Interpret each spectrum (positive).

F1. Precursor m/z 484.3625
strong (>30%): 413.3046 [C27H41O3+ (H9NO3 lost)] 431.3165 [C27H43O4+ (2 H2O + NH3 lost)]
medium (5-30%): 76.0396 355.2639 [C24H35O2+ (C3H15NO4 lost)] 414.3083 159.1168 [C12H15+] 145.1014 [C11H13+] 227.1797 [C17H23+] 213.1638 [C16H21+] 395.2924
weak (<5%): 126.0219 373.2723 [C24H37O3+ (C3H13NO3 lost)] 105.0698 [C8H9+] 95.0855 215.1800 192.2130 241.1956 119.0854 161.1326 147.1167 465.2852 255.2082
-> Ion formula C27H50NO6+; adduct and structure open. Eluted at 302 s.

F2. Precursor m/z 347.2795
strong (>30%): 113.0597 [C6H9O2+] 279.2317 [C18H31O2+ (CH8O3 lost)] 81.0700 [C6H9+] 95.0856 [C7H11+]
medium (5-30%): 109.1012 [C8H13+] 261.2211 [C18H29O+ (CH10O4 lost)] 67.0546 [C5H7+] 121.1009 [C9H13+] 123.1173 [C9H15+] 107.0855 [C8H11+] 135.1169 [C10H15+] 161.1327 [C12H17+ (C7H22O5 lost)] 69.0702 [C5H9+] 93.0699 [C7H9+] 137.1325 [C10H17+] 243.2110 [C18H27+ (CH12O5 lost)] 147.1168 [C11H15+] 119.0853 [C9H11+] 97.1011 [C7H13+] 149.1333 [C11H17+ (C8H22O5 lost)] 280.2351 105.0697 [C8H9+]
-> Likely formula C19H38O5 ([M+H]+, ion C19H39O5+). Likely class: Fatty Acyls. Eluted at 302 s.

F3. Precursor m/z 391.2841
strong (>30%): 355.2635 [C24H35O2+ (2 H2O lost)]
medium (5-30%): 213.1638 [C16H21+ (C8H18O4 lost)] 149.0235 [C8H5O3+] 159.1170 [C12H15+] 356.2668 337.2522 [C24H33O+ (3 H2O lost)] 145.1013 [C11H13+] 161.1325 [C12H17+] 147.1170 [C11H15+] 373.2737 [C24H37O3+ (H2O lost)] 105.0699 [C8H9+] 95.0855 [C7H11+] 107.0856 [C8H11+] 133.1012 [C10H13+] 119.0856 [C9H11+] 319.2416 [C24H31+ (H8O4 lost)] 199.1481 [C15H19+ (C9H20O4 lost)] 81.0701 [C6H9+]
weak (<5%): 121.1011 [C9H13+] 245.1535 [C16H21O2+ (C8H18O2 lost)] 93.0699 [C7H9+] 227.1790 [C17H23+ (C7H16O4 lost)]
-> Level 2: cholic acid | C24H40O5 | [M+H-H2O]+ | CC(CCC(=O)O)C1CCC2C3C(O)CC4CC(O)CCC4(C)C3CC(O)C12C Could also be CC(CCC(=O)O)C1CCC2(O)C3C(O)CC4CC(O)CCC4(C)C3CCC12C. (Steroids and steroid derivatives). Eluted at 305 s.

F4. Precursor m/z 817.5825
strong (>30%): 355.2634 [C24H35O2+] 373.2739 [C24H37O3+]
medium (5-30%): 409.1622 356.2666 337.2523 [C24H33O+] 213.1639 [C16H21+]
weak (<5%): 319.2419 [C24H31+] 159.1170 [C12H15+] 374.2772 245.1535 410.1658 199.1480 145.1012 227.1434 147.1169 227.1790 241.1949 209.1331 261.1848 105.0697 119.0855 133.1011
-> Ion formula C48H81O10+; adduct and structure open. Likely class: Steroids and steroid derivatives. Eluted at 306 s.
Candidates for C24H40O5 [2M+H]+, with the chance of each: cholic acid, CC(CCC(=O)O)C1CCC2C3C(O)CC4CC(O)CCC4(C)C3CC(O)C12C, p=0.30; none of these, p=0.70

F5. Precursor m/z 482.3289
strong (>30%): 75.0265 [C3H7S+] 428.2982 [C27H42NOS+ (3 H2O lost)]
medium (5-30%): 337.2523 [C24H33O+ (C3H15NO3S lost)] 92.0528 [C3H10NS+] 319.2422 [C24H31+ (C3H17NO4S lost)] 174.0948 [C8H16NOS+] 209.1326 [C16H17+] 446.3094 [C27H44NO2S+ (2 H2O lost)] 213.1637 [C16H21+] 429.3021 227.1790 [C17H23+] 227.1431 [C16H19O+] 199.1476 [C15H19+] 126.0223 [C2H8NO3S+] 159.1171 [C12H15+] 464.2737 161.1328 [C12H17+] 147.1171 [C11H15+] 107.0857 [C8H11+]
weak (<5%): 380.2943 [C26H38NO+ (CH10O3S lost)] 81.0701 [C6H9+] 211.1485 [C16H19+]
-> Likely formula C27H47NO4S ([M+H]+, ion C27H48NO4S+). Likely class: Steroids and steroid derivatives. Eluted at 306 s.
Candidates for C27H47NO4S [M+H]+, with the chance of each: CSCCNC(=O)CCC(C)C1CCC2C3C(O)CC4CC(O)CCC4(C)C3CC(O)C12C, p=0.45; CSCCNC(=O)CCC(C)C1CCC2C3C(O)C(O)C4CC(O)CCC4(C)C3CCC12C, p=0.14; CSCCNC(=O)CCC(C)C1C(O)CC2C3C(O)CC4CC(O)CCC4(C)C3CCC21C (in silico), p=0.03; none of these, p=0.38

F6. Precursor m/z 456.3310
strong (>30%): 456.3322 [C25H46NO6+ precursor] 85.0285 [C4H5O2+]
medium (5-30%): 60.0812 [C3H10N+] 277.2165 [C18H29O2+ (C7H17NO4 lost)] 121.1013 [C9H13+] 135.1170 [C10H15+] 95.0853 [C7H11+] 93.0701 [C7H9+]
weak (<5%): 379.2503 147.1171 [C11H15+] 361.2369 [C22H33O4+ (C3H13NO2 lost)] 81.0701 [C6H9+] 69.0702 107.0855 149.1326 109.1011 144.1020 67.0546 161.1324 399.9263 410.8433 83.0856
-> [M+H]+ of CAR 18:2;O2, C25H45NO6 (rule-based lipid annotation). The places of the oxygens and of any double bond are not determined. Eluted at 311 s.

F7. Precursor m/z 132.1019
strong (>30%): 86.0965 [C5H12N+ (CH2O2 lost)]
medium (5-30%): 88.0043 97.0096 89.0020 98.0073 88.0232 115.9641
weak (<5%): 69.0702 117.9595 87.0997 122.0193 132.1017 [C6H14NO2+ precursor] 97.0282 56.9652 79.0182 60.0449 77.0130 106.0150 116.9718 99.0035 100.0144
-> Likely formula C6H13NO2 ([M+H]+, ion C6H14NO2+). Eluted at 312 s.
Candidates for C6H13NO2 [M+H]+, with the chance of each: Leucine, CC(C)CC(N)C(=O)O, p=0.13; Isoleucine, CCC(C)C(N)C(=O)O, p=0.06; Norleucine, CCCCC(N)C(=O)O, p=0.04; none of these, p=0.77

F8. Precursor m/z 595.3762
strong (>30%): 188.0707 [C11H10NO2+] 180.1021 205.0970 [C11H13N2O2+] 337.2522 [C24H33O+]
medium (5-30%): 303.1695 541.3445 [C35H45N2O3+ (3 H2O lost)] 319.2424 [C24H31+] 159.0918 [C10H11N2+] 287.1390 [C16H19N2O3+] 209.1327 [C16H17+] 146.0596 [C9H8NO+] 542.3487
weak (<5%): 145.1006 [C11H13+] 95.0856 [C7H11+] 213.1651 227.1773 124.0752 225.1656 258.7921 64.0889
-> C35H50N2O6, [M+H]+: Trp-CA or an isomer (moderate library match). CC(CCC(=O)NC(Cc1c[nH]c2ccccc12)C(=O)O)C1CCC2C3C(O)CC4CC(O)CCC4(C)C3CC(O)C12C Ambiguous: Trp-bMCA (CC(CCC(=O)NC(Cc1c[nH]c2ccccc12)C(=O)O)C1CCC2C3C(O)C(O)C4CC(O)CCC4(C)C3CCC12C) fits too. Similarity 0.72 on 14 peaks. Eluted at 314 s.
